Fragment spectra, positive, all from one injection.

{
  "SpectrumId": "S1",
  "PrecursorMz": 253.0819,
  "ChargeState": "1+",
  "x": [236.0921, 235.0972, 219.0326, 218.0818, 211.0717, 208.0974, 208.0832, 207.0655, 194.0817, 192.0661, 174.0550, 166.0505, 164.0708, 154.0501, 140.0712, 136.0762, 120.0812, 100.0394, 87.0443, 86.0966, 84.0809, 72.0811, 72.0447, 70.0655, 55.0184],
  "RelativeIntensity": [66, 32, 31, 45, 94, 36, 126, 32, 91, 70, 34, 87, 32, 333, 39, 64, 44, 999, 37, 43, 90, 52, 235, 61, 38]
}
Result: Likely formula C11H12N2O5 ([M+H]+, ion C11H13N2O5+). Retention 82 s.
Ranked candidates for C11H12N2O5 [M+H]+: 5-[(2-acetamidoacetyl)amino]-2-hydroxybenzoic acid, CC(=O)NCC(=O)Nc1ccc(O)c(C(=O)O)c1: 0.25; 2-[(2-acetamidoacetyl)amino]-5-hydroxybenzoic acid, CC(=O)NCC(=O)Nc1ccc(O)cc1C(=O)O: 0.04; not listed: 0.71
Peak assignments: 211.0717 = C9H11N2O4+ (loss of C2H2O); 194.0817 = C10H12NO3+ (loss of CHNO2); 192.0661 = C10H10NO3+ (loss of CH3NO2); 166.0505 = C8H8NO3+ (loss of C3H5NO2); 154.0501 = C7H8NO3+ (loss of C4H5NO2); 136.0762 = C8H10NO+ (loss of C3H3NO4); 120.0812 = C8H10N+ (loss of C3H3NO5); 100.0394 = C4H6NO2+ (loss of C7H7NO3); 84.0809 = C5H10N+ (loss of C6H3NO5); 72.0447 = C3H6NO+ (loss of C8H7NO4); 70.0655 = C4H8N+ (loss of C7H5NO5)

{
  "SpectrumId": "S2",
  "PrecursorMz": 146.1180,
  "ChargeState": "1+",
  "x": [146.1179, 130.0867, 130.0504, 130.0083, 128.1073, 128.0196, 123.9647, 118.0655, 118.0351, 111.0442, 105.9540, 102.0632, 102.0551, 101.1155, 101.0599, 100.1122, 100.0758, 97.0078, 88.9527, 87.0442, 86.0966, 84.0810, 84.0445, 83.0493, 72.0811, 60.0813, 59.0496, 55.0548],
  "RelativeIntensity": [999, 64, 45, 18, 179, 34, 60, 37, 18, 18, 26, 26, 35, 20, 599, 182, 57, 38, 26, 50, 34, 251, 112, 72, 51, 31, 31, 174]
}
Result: Composition C7H16NO2+; not identified further. Retention 92 s.
Peak assignments: 146.1179 = C7H16NO2+ (precursor); 130.0867 = C6H12NO2+ (loss of CH4); 128.1073 = C7H14NO+ (loss of H2O); 102.0551 = C4H8NO2+ (loss of C3H8); 101.0599 = C5H9O2+ (loss of C2H7N); 100.1122 = C6H14N+ (loss of CH2O2); 100.0758 = C5H10NO+ (loss of C2H6O); 87.0442 = C4H7O2+ (loss of C3H9N); 86.0966 = C5H12N+ (loss of C2H4O2); 84.0810 = C5H10N+ (loss of C2H6O2); 84.0445 = C4H6NO+ (loss of C3H10O); 83.0493 = C5H7O+ (loss of C2H9NO); 72.0811 = C4H10N+ (loss of C3H6O2); 60.0813 = C3H10N+ (loss of C4H6O2); 59.0496 = C3H7O+ (loss of C4H9NO); 55.0548 = C4H7+ (loss of C3H9NO2)

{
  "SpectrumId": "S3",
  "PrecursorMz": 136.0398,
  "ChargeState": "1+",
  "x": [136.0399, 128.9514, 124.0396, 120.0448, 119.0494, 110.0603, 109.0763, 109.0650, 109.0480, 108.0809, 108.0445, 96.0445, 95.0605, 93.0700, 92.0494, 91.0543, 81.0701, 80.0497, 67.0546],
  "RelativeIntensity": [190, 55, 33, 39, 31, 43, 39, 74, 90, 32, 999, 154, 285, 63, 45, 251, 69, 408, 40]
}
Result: Composition C7H6NO2+; not identified further. Likely class: Benzene and substituted derivatives. May be an in-source fragment. Retention 97 s.
Peak assignments: 136.0399 = C7H6NO2+ (precursor); 108.0445 = C6H6NO+ (loss of CO); 92.0494 = C6H6N+ (loss of CO2); 80.0497 = C5H6N+ (loss of C2O2)

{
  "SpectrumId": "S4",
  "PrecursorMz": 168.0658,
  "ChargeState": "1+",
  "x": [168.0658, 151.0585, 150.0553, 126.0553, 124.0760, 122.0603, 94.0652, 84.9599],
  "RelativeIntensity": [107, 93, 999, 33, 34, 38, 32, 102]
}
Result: Likely formula C8H9NO3 ([M+H]+, ion C8H10NO3+). Likely class: Pyridines and derivatives. Retention 90 s.
Ranked candidates for C8H9NO3 [M+H]+: Pyridoxal, Cc1ncc(CO)c(C=O)c1O: 0.14; not listed: 0.86
Peak assignments: 168.0658 = C8H10NO3+ (precursor); 150.0553 = C8H8NO2+ (loss of H2O)

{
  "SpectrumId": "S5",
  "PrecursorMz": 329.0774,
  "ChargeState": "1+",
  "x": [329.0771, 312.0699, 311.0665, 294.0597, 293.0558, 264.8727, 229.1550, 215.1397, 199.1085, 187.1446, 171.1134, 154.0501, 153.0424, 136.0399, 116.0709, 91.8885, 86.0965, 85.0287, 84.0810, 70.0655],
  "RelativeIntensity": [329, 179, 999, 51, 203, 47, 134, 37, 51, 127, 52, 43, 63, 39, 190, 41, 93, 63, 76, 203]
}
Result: Ion C16H13N2O6+; neutral C16H12N2O6, RDBE 12; structure open. Retention 96 s.
Peak assignments: 329.0771 = C16H13N2O6+ (precursor); 311.0665 = C16H11N2O5+ (loss of H2O); 293.0558 = C16H9N2O4+ (loss of 2 H2O); 154.0501 = C7H8NO3+ (loss of C9H5NO3); 85.0287 = C4H5O2+

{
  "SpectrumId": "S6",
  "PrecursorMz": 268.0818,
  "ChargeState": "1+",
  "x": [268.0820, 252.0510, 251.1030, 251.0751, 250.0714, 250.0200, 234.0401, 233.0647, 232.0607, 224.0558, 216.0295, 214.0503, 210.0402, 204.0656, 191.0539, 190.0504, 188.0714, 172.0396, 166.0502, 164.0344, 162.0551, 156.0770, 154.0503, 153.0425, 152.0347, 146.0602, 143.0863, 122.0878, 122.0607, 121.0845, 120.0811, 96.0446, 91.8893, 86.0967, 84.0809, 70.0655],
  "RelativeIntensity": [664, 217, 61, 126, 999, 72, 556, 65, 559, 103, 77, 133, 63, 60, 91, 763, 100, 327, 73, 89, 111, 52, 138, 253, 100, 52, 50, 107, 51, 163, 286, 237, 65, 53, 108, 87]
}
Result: Likely formula C12H13NO6 ([M+H]+, ion C12H14NO6+). Retention 94 s.
Peak assignments: 268.0820 = C12H14NO6+ (precursor); 252.0510 = C11H10NO6+ (loss of CH4); 250.0714 = C12H12NO5+ (loss of H2O); 234.0401 = C11H8NO5+ (loss of CH6O); 232.0607 = C12H10NO4+ (loss of 2 H2O); 224.0558 = C10H10NO5+ (loss of C2H4O); 216.0295 = C11H6NO4+ (loss of CH8O2); 214.0503 = C12H8NO3+ (loss of 3 H2O); 210.0402 = C9H8NO5+ (loss of C3H6O); 204.0656 = C11H10NO3+ (loss of CH2O2 + H2O); 190.0504 = C10H8NO3+ (loss of C2H6O3); 188.0714 = C11H10NO2+ (loss of CH4O4); 172.0396 = C10H6NO2+ (loss of C2H8O4); 166.0502 = C8H8NO3+ (loss of C4H6O3); 164.0344 = C8H6NO3+ (loss of C4H8O3); 162.0551 = C9H8NO2+ (loss of C3H6O4); 154.0503 = C7H8NO3+ (loss of C5H6O3); 153.0425 = C7H7NO3+•; 152.0347 = C7H6NO3+ (loss of C5H8O3); 146.0602 = C9H8NO+ (loss of C3H6O5); 143.0863 = C11H11+ (loss of CH3NO6); 122.0607 = C7H8NO+ (loss of C5H6O5); 120.0811 = C8H10N+ (loss of C4H4O6); 96.0446 = C5H6NO+ (loss of C7H8O5); 84.0809 = C5H10N+ (loss of C7H4O6); 70.0655 = C4H8N+ (loss of C8H6O6)

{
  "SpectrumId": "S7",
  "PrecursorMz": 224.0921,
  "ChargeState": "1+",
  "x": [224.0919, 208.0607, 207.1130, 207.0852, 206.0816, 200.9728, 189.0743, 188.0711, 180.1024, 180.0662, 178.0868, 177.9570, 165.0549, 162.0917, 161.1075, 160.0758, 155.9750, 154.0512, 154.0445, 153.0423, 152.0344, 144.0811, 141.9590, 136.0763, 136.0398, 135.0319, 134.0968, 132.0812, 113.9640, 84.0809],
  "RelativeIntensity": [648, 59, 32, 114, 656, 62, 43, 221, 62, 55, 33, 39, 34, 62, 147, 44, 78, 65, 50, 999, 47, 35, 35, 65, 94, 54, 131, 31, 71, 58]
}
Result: Likely formula C11H13NO4 ([M+H]+, ion C11H14NO4+). Likely class: Benzene and substituted derivatives. Retention 86 s.
Peak assignments: 224.0919 = C11H14NO4+ (precursor); 208.0607 = C10H10NO4+ (loss of CH4); 206.0816 = C11H12NO3+ (loss of H2O); 188.0711 = C11H10NO2+ (loss of 2 H2O); 180.1024 = C10H14NO2+ (loss of CO2); 180.0662 = C9H10NO3+ (loss of C2H4O); 162.0917 = C10H12NO+ (loss of CH2O3); 160.0758 = C10H10NO+ (loss of CH2O2 + H2O); 153.0423 = C7H7NO3+•; 152.0344 = C7H6NO3+ (loss of C4H8O); 136.0763 = C8H10NO+ (loss of C3H4O3); 136.0398 = C7H6NO2+ (loss of C4H8O2); 134.0968 = C9H12N+ (loss of C2H2O4); 84.0809 = C5H10N+ (loss of C6H4O4)

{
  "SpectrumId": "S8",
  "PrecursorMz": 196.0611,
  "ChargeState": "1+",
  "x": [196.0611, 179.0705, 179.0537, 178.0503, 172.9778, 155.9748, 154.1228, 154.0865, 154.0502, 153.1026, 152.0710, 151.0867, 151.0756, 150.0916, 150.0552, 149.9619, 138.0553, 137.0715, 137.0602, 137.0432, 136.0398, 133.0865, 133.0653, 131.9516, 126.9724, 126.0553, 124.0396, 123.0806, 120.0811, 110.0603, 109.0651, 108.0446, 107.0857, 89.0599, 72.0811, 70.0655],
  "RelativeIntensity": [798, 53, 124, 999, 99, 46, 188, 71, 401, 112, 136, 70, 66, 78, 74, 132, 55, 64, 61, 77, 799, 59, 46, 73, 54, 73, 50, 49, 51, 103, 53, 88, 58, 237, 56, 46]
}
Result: Level 3: C9H9NO4 | [M+H]+ | N-Acetyl Mesalazine or isomer | CC(=O)Nc1ccc(O)c(C(=O)O)c1. (Benzenoids / Benzene and substituted derivatives). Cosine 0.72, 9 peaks. Retention 86 s.
Peak assignments: 196.0611 = C9H10NO4+ (precursor); 178.0503 = C9H8NO3+ (loss of H2O); 154.0502 = C7H8NO3+ (loss of C2H2O); 152.0710 = C8H10NO2+ (loss of CO2); 150.0552 = C8H8NO2+ (loss of CH2O2); 136.0398 = C7H6NO2+ (loss of C2H4O2); 108.0446 = C6H6NO+ (loss of C3H4O3)

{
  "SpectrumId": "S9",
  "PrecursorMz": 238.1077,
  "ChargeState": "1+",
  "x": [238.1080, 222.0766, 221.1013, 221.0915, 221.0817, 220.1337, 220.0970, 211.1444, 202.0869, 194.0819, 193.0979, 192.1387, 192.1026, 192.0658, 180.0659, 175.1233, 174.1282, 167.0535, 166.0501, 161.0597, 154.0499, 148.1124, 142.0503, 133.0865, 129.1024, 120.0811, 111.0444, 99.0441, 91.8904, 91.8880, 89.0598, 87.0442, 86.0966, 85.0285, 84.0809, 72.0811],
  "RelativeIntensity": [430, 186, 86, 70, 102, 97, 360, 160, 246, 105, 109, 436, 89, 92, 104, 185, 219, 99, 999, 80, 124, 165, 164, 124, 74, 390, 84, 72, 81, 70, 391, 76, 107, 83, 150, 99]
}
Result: Likely formula C12H15NO4 ([M+H]+, ion C12H16NO4+). Retention 81 s.
Ranked candidates for C12H15NO4 [M+H]+: CC(C)C1Cc2nc(O)c(C(=O)O)cc2CO1: 0.21; CCCC1Cc2nc(O)c(C(=O)O)cc2CO1: 0.21; CCC1(C)Cc2[nH]c(=O)c(C(=O)O)cc2CO1: 0.16; not listed: 0.42
Peak assignments: 238.1080 = C12H16NO4+ (precursor); 222.0766 = C11H12NO4+ (loss of CH4); 221.0817 = C12H13O4+ (loss of NH3); 220.0970 = C12H14NO3+ (loss of H2O); 202.0869 = C12H12NO2+ (loss of 2 H2O); 194.0819 = C10H12NO3+ (loss of C2H4O); 192.1026 = C11H14NO2+ (loss of CH2O2); 192.0658 = C10H10NO3+ (loss of C2H6O); 180.0659 = C9H10NO3+ (loss of C3H6O); 166.0501 = C8H8NO3+ (loss of C4H8O); 161.0597 = C10H9O2+ (loss of C2H7NO2); 154.0499 = C7H8NO3+ (loss of C5H8O); 148.1124 = C10H14N+ (loss of C2H2O4); 142.0503 = C6H8NO3+ (loss of C6H8O); 133.0865 = C6H13O3+ (loss of C6H3NO); 120.0811 = C8H10N+ (loss of C4H6O4); 111.0444 = C6H7O2+ (loss of C6H9NO2); 99.0441 = C5H7O2+ (loss of C7H9NO2); 89.0598 = C4H9O2+ (loss of C8H7NO2); 87.0442 = C4H7O2+ (loss of C8H9NO2); 86.0966 = C5H12N+ (loss of C7H4O4); 85.0285 = C4H5O2+ (loss of C8H11NO2); 84.0809 = C5H10N+ (loss of C7H6O4); 72.0811 = C4H10N+ (loss of C8H6O4)

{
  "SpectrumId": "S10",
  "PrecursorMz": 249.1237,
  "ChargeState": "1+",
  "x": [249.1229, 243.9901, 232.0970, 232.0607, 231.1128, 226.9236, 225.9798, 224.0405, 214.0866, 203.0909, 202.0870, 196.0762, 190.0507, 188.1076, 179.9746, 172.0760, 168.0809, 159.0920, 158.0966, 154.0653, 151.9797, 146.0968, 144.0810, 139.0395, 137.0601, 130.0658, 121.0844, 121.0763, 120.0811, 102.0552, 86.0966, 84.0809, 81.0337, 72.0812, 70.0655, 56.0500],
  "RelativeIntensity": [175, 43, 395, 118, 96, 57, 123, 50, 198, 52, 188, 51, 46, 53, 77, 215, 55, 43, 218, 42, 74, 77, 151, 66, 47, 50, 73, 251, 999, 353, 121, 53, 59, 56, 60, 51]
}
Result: Composition C13H17N2O3+; not identified further. Retention 85 s.
Peak assignments: 249.1229 = C13H17N2O3+ (precursor); 232.0970 = C13H14NO3+ (loss of NH3); 231.1128 = C13H15N2O2+ (loss of H2O); 214.0866 = C13H12NO2+ (loss of H2O + NH3); 202.0870 = C12H12NO2+ (loss of CH5NO); 196.0762 = C13H10NO+ (loss of 2 H2O + NH3); 190.0507 = C10H8NO3+ (loss of C3H9N); 188.1076 = C12H14NO+ (loss of CH3NO2); 172.0760 = C11H10NO+ (loss of C2H7NO2); 168.0809 = C12H10N+ (loss of CH7NO3); 159.0920 = C10H11N2+ (loss of C3H6O3); 158.0966 = C11H12N+ (loss of C2H5NO3); 154.0653 = C11H8N+ (loss of C2H9NO3); 146.0968 = C10H12N+ (loss of C3H5NO3); 144.0810 = C10H10N+ (loss of C3H7NO3); 139.0395 = C7H7O3+ (loss of C6H10N2); 137.0601 = C8H9O2+ (loss of C5H8N2O); 130.0658 = C9H8N+ (loss of C4H9NO3); 121.0763 = C7H9N2+ (loss of C6H8O3); 120.0811 = C8H10N+ (loss of C5H7NO3); 102.0552 = C4H8NO2+ (loss of C9H9NO); 86.0966 = C5H12N+ (loss of C8H5NO3); 84.0809 = C5H10N+ (loss of C8H7NO3); 81.0337 = C5H5O+ (loss of C8H12N2O2); 72.0812 = C4H10N+ (loss of C9H7NO3); 70.0655 = C4H8N+ (loss of C9H9NO3); 56.0500 = C3H6N+ (loss of C10H11NO3)

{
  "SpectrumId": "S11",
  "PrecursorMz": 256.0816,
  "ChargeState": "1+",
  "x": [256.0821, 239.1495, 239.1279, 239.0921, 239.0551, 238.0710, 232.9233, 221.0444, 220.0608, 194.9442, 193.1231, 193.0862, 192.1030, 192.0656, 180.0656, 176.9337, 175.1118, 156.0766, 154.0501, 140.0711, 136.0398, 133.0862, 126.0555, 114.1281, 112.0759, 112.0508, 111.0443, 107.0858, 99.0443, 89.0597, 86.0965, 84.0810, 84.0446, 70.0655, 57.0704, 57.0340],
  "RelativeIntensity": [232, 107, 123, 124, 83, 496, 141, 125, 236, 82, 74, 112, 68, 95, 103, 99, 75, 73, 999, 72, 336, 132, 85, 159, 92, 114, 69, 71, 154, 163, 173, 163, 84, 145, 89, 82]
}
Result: Likely formula C11H13NO6 ([M+H]+, ion C11H14NO6+). Retention 85 s.
Peak assignments: 256.0821 = C11H14NO6+ (precursor); 239.0551 = C11H11O6+ (loss of NH3); 238.0710 = C11H12NO5+ (loss of H2O); 221.0444 = C11H9O5+ (loss of H2O + NH3); 220.0608 = C11H10NO4+ (loss of 2 H2O); 192.0656 = C10H10NO3+ (loss of CH2O2 + H2O); 180.0656 = C9H10NO3+ (loss of C2H4O3); 154.0501 = C7H8NO3+ (loss of C4H6O3); 140.0711 = C7H10NO2+ (loss of C4H4O4); 136.0398 = C7H6NO2+ (loss of C4H8O4); 126.0555 = C6H8NO2+ (loss of C5H6O4); 112.0759 = C6H10NO+ (loss of C5H4O5); 111.0443 = C6H7O2+ (loss of C5H7NO4); 107.0858 = C8H11+ (loss of C3H3NO6); 99.0443 = C5H7O2+ (loss of C6H7NO4); 89.0597 = C4H9O2+ (loss of C7H5NO4); 84.0810 = C5H10N+ (loss of C6H4O6); 84.0446 = C4H6NO+ (loss of C7H8O5); 70.0655 = C4H8N+ (loss of C7H6O6); 57.0704 = C4H9+ (loss of C7H5NO6); 57.0340 = C3H5O+ (loss of C8H9NO5)

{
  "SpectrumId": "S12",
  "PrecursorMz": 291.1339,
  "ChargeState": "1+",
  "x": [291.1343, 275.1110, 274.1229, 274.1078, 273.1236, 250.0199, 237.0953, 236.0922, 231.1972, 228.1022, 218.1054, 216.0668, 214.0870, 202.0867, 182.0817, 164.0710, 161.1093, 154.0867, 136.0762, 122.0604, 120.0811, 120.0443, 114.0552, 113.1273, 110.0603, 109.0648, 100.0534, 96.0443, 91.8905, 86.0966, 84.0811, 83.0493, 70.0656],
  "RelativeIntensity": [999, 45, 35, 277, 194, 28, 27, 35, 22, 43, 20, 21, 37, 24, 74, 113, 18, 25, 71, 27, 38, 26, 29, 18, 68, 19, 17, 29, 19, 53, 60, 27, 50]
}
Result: Composition C15H19N2O4+; not identified further. Retention 98 s.
Peak assignments: 291.1343 = C15H19N2O4+ (precursor); 274.1078 = C15H16NO4+ (loss of NH3); 273.1236 = C15H17N2O3+ (loss of H2O); 236.0922 = C12H14NO4+ (loss of C3H5N); 228.1022 = C14H14NO2+ (loss of CH5NO2); 216.0668 = C12H10NO3+ (loss of C3H9NO); 214.0870 = C13H12NO2+ (loss of C2H7NO2); 202.0867 = C12H12NO2+ (loss of C3H7NO2); 182.0817 = C9H12NO3+ (loss of C6H7NO); 164.0710 = C9H10NO2+ (loss of C6H9NO2); 154.0867 = C8H12NO2+ (loss of C7H7NO2); 136.0762 = C8H10NO+ (loss of C7H9NO3); 122.0604 = C7H8NO+ (loss of C8H11NO3); 120.0811 = C8H10N+ (loss of C7H9NO4); 120.0443 = C7H6NO+ (loss of C8H13NO3); 114.0552 = C5H8NO2+ (loss of C10H11NO2); 110.0603 = C6H8NO+ (loss of C9H11NO3); 109.0648 = C7H9O+ (loss of C8H10N2O3); 96.0443 = C5H6NO+ (loss of C10H13NO3); 86.0966 = C5H12N+; 84.0811 = C5H10N+; 83.0493 = C5H7O+; 70.0656 = C4H8N+

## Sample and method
Source: Homo sapiens
Mass spectrometer: Q Exactive
Study design: Untargeted LC-MS metabolomics of stool samples from people with inflammatory bowel disease. The runs include solvent blanks and pooled QC mixes alongside the fecal samples. No intervention or comparison groups are defined.
Preparation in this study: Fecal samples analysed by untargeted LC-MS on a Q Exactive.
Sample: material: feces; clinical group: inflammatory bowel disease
Dataset: IBD Stool Samples Metabolomics
Tags: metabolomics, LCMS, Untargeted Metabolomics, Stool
